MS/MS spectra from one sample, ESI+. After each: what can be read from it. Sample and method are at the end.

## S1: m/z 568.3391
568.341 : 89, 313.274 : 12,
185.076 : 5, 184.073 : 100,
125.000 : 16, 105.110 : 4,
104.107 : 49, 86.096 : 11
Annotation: Lipid: LPC 22:6 (C30H50NO7P, [M+H]+). tR 9.4 min.
Peak formulas, by exact mass: m/z 86.096 C5H12N+; m/z 104.107 C5H14NO+; m/z 125.000 C2H6O4P+; m/z 184.073 C5H15NO4P+; m/z 313.274 C19H37O3+; m/z 568.341 precursor

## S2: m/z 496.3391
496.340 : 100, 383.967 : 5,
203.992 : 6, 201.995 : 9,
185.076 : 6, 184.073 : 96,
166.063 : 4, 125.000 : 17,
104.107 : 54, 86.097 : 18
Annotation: Fragments are those of a lysophosphatidylcholine. Mass fits LPC 16:0, C24H50NO7P, as [M+H]+. Branching and the place of the chain on the backbone are not determined. tR 9.9 min.
Peak formulas, by exact mass: m/z 86.097 C5H12N+; m/z 104.107 C5H14NO+; m/z 125.000 C2H6O4P+; m/z 166.063 C5H13NO3P+; m/z 184.073 C5H15NO4P+; m/z 496.340 precursor

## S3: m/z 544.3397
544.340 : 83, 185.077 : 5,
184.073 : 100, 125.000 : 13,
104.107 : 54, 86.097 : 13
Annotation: Fragments are those of a lysophosphatidylcholine. Mass fits LPC 20:4, C28H50NO7P, as [M+H]+. tR 9.4 min.
Peak formulas, by exact mass: m/z 86.097 C5H12N+; m/z 104.107 C5H14NO+; m/z 125.000 C2H6O4P+; m/z 184.073 C5H15NO4P+; m/z 544.340 precursor

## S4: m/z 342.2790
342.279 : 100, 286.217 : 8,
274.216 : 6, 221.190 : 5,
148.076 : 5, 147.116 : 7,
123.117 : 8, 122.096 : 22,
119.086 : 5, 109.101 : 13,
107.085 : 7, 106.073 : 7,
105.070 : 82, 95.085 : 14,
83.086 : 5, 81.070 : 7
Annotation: Tentative composition C23H36NO+. (p = 0.86). tR 9.3 min.
Peak formulas, by exact mass: m/z 81.070 C6H9+; m/z 83.086 C6H11+; m/z 95.085 C7H11+; m/z 105.070 C8H9+; m/z 107.085 C8H11+; m/z 109.101 C8H13+; m/z 119.086 C9H11+; m/z 122.096 C8H12N+; m/z 123.117 C9H15+; m/z 147.116 C11H15+; m/z 148.076 C9H10NO+; m/z 221.190 C15H25O+; m/z 274.216 C18H28NO+ (C5H8 lost); m/z 286.217 C19H28NO+ (C4H8 lost); m/z 342.279 precursor

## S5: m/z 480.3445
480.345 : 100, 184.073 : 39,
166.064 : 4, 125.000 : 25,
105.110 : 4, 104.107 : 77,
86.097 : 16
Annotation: The ion is C24H51NO6P+. Class: Glycerophospholipids. (p = 1.00). tR 9.7 min.
Peak formulas, by exact mass: m/z 86.097 C5H12N+; m/z 104.107 C5H14NO+; m/z 125.000 C2H6O4P+; m/z 184.073 C5H15NO4P+; m/z 480.345 precursor

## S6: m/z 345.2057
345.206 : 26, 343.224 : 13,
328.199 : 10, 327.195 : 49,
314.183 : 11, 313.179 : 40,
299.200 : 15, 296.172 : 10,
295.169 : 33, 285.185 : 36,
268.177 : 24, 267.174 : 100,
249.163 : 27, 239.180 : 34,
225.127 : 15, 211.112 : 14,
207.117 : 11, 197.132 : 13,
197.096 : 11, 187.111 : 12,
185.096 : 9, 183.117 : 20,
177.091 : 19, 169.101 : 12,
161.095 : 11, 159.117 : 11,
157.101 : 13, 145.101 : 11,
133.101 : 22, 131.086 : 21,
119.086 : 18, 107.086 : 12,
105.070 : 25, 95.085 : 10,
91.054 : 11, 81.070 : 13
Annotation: The ion is C21H29O4+. (p = 1.00). tR 9.6 min.
Peak formulas, by exact mass: m/z 81.070 C6H9+; m/z 91.054 C7H7+; m/z 95.085 C7H11+; m/z 105.070 C8H9+; m/z 107.086 C8H11+; m/z 119.086 C9H11+; m/z 131.086 C10H11+; m/z 133.101 C10H13+; m/z 145.101 C11H13+; m/z 157.101 C12H13+; m/z 159.117 C12H15+; m/z 161.095 C11H13O+; m/z 169.101 C13H13+; m/z 177.091 C11H13O2+; m/z 183.117 C14H15+; m/z 185.096 C13H13O+; m/z 187.111 C13H15O+; m/z 197.096 C14H13O+; m/z 197.132 C15H17+; m/z 211.112 C15H15O+; m/z 225.127 C16H17O+; m/z 239.180 C18H23+; m/z 249.163 C19H21+ (C2H8O4 lost); m/z 267.174 C19H23O+ (C2H6O3 lost); m/z 285.185 C19H25O2+ (C2H4O2 lost); m/z 295.169 C20H23O2+ (CH6O2 lost); m/z 299.200 C20H27O2+ (CH2O2 lost); m/z 313.179 C20H25O3+ (CH4O lost); m/z 327.195 C21H27O3+ (H2O lost); m/z 345.206 precursor

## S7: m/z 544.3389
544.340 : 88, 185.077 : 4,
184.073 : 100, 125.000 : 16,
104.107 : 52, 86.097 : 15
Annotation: Level 3: LPC 20:4 | C28H50NO7P | [M+H]+. tR 9.4 min.
Peak formulas, by exact mass: m/z 86.097 C5H12N+; m/z 104.107 C5H14NO+; m/z 125.000 C2H6O4P+; m/z 184.073 C5H15NO4P+; m/z 544.340 precursor

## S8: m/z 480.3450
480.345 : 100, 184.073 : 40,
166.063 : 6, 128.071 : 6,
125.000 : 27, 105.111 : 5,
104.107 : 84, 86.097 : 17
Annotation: The ion is C24H51NO6P+. Class: Glycerophospholipids. (p = 1.00). tR 9.7 min.
Peak formulas, by exact mass: m/z 86.097 C5H12N+; m/z 104.107 C5H14NO+; m/z 125.000 C2H6O4P+; m/z 128.071 C6H10NO2+; m/z 166.063 C5H13NO3P+; m/z 184.073 C5H15NO4P+; m/z 480.345 precursor

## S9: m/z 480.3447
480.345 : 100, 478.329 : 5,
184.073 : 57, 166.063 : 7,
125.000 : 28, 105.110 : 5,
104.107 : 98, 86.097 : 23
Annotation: C24H51NO6P+; most likely C24H50NO6P as [M+H]+. No structure assigned. Class: Glycerophospholipids. (p = 0.96). tR 9.1 min.
Peak formulas, by exact mass: m/z 86.097 C5H12N+; m/z 104.107 C5H14NO+; m/z 125.000 C2H6O4P+; m/z 166.063 C5H13NO3P+; m/z 184.073 C5H15NO4P+; m/z 480.345 precursor

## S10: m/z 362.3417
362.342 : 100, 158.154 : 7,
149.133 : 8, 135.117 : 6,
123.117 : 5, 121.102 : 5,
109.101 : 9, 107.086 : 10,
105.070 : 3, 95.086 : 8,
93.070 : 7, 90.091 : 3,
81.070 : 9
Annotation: C24H44NO+; most likely C24H43NO as [M+H]+. No structure assigned. Class: Prenol lipids. (p = 0.85). tR 8.9 min.
Peak formulas, by exact mass: m/z 81.070 C6H9+; m/z 90.091 C4H12NO+; m/z 93.070 C7H9+; m/z 95.086 C7H11+; m/z 105.070 C8H9+; m/z 107.086 C8H11+; m/z 109.101 C8H13+; m/z 121.102 C9H13+; m/z 123.117 C9H15+; m/z 135.117 C10H15+; m/z 149.133 C11H17+; m/z 158.154 C9H20NO+; m/z 362.342 precursor

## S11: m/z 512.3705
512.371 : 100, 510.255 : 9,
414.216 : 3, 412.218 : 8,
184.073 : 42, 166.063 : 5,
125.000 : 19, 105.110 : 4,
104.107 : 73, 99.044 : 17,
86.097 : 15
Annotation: C25H55NO7P+; most likely C25H54NO7P as [M+H]+. No structure assigned. Class: Glycerophospholipids. (p = 0.95). tR 9.5 min.
Structure candidates for C25H54NO7P [M+H]+, most likely first: 1-O-(2-methoxyhexadecyl)-glycerol-3-phosphocholine, CCCCCCCCCCCCCCC(COCC(O)COP(=O)([O-])OCC[N+](C)(C)C)OC, p=47%; something else, p=53%
Peak formulas, by exact mass: m/z 86.097 C5H12N+; m/z 99.044 C5H7O2+; m/z 104.107 C5H14NO+; m/z 125.000 C2H6O4P+; m/z 166.063 C5H13NO3P+; m/z 184.073 C5H15NO4P+; m/z 512.371 precursor

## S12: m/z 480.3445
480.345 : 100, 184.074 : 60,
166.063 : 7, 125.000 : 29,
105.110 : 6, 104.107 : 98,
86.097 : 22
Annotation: C24H51NO6P+; most likely C24H50NO6P as [M+H]+. No structure assigned. Class: Glycerophospholipids. (p = 0.96). tR 9.1 min.
Peak formulas, by exact mass: m/z 86.097 C5H12N+; m/z 104.107 C5H14NO+; m/z 125.000 C2H6O4P+; m/z 166.063 C5H13NO3P+; m/z 184.074 C5H15NO4P+; m/z 480.345 precursor

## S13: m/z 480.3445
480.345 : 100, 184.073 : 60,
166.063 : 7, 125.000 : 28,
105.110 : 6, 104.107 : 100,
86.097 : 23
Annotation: The ion is C24H51NO6P+. Class: Glycerophospholipids. (p = 1.00). tR 9.2 min.
Peak formulas, by exact mass: m/z 86.097 C5H12N+; m/z 104.107 C5H14NO+; m/z 125.000 C2H6O4P+; m/z 166.063 C5H13NO3P+; m/z 184.073 C5H15NO4P+; m/z 480.345 precursor

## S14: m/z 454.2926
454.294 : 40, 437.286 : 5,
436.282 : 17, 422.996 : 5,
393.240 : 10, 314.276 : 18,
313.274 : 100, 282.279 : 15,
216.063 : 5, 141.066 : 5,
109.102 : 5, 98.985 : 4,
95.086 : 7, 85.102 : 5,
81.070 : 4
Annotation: Level 3: LPE 16:0 | C21H44NO7P | [M+H]+. tR 9.8 min.
Peak formulas, by exact mass: m/z 81.070 C6H9+; m/z 85.102 C6H13+; m/z 95.086 C7H11+; m/z 98.985 H4O4P+; m/z 109.102 C8H13+; m/z 141.066 C4H14O3P+; m/z 216.063 C5H15NO6P+; m/z 282.279 C18H36NO+; m/z 313.274 C19H37O3+; m/z 393.240 C19H38O6P+ (C2H7NO lost); m/z 436.282 C21H43NO6P+ (H2O lost); m/z 454.294 precursor

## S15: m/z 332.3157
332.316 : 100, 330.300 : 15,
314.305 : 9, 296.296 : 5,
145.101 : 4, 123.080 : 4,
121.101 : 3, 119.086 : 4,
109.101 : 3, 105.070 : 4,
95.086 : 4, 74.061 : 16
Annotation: Tentative composition C19H42NO3+. (p = 0.85). tR 10.0 min.
Structure candidates for C19H41NO3 [M+H]+, most likely first: 2-(methylamino)octadecane-1,3,4-triol, CCCCCCCCCCCCCCC(O)C(O)C(CO)NC, p=16%; something else, p=84%
Peak formulas, by exact mass: m/z 74.061 C3H8NO+; m/z 95.086 C7H11+; m/z 105.070 C8H9+; m/z 109.101 C8H13+; m/z 119.086 C9H11+; m/z 121.101 C9H13+; m/z 123.080 C8H11O+; m/z 296.296 C19H38NO+ (2 H2O lost); m/z 314.305 C19H40NO2+ (H2O lost); m/z 332.316 precursor

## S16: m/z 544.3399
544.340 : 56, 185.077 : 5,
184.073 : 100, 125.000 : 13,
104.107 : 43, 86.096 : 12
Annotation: Level 3: LPC 20:4 | C28H50NO7P | [M+H]+. tR 9.5 min.
Peak formulas, by exact mass: m/z 86.096 C5H12N+; m/z 104.107 C5H14NO+; m/z 125.000 C2H6O4P+; m/z 184.073 C5H15NO4P+; m/z 544.340 precursor

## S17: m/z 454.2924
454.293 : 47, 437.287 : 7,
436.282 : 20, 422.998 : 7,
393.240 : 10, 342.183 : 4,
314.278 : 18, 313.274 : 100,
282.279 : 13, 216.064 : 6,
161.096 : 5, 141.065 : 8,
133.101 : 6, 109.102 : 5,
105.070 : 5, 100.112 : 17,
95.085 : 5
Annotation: Lipid: LPE 16:0 (C21H44NO7P, [M+H]+). tR 9.9 min.
Peak formulas, by exact mass: m/z 95.085 C7H11+; m/z 100.112 C6H14N+; m/z 105.070 C8H9+; m/z 109.102 C8H13+; m/z 133.101 C10H13+; m/z 161.096 C11H13O+; m/z 216.064 C5H15NO6P+; m/z 282.279 C18H36NO+; m/z 313.274 C19H37O3+; m/z 393.240 C19H38O6P+ (C2H7NO lost); m/z 436.282 C21H43NO6P+ (H2O lost); m/z 454.293 precursor

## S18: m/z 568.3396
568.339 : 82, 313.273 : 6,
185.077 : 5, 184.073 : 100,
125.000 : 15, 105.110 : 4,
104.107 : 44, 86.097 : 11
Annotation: LPC 22:6, C30H50NO7P, [M+H]+; lysophosphatidylcholine by its class-specific fragments. tR 9.4 min.
Peak formulas, by exact mass: m/z 86.097 C5H12N+; m/z 104.107 C5H14NO+; m/z 125.000 C2H6O4P+; m/z 184.073 C5H15NO4P+; m/z 313.273 C19H37O3+; m/z 568.339 precursor

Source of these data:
Species: Callyspongia (sponge)
Material: frozen sponge tissue
Method: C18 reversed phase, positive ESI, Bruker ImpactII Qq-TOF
Extract: dichloromethane-methanol (1:1)
Setting: Solomon Islands
Title: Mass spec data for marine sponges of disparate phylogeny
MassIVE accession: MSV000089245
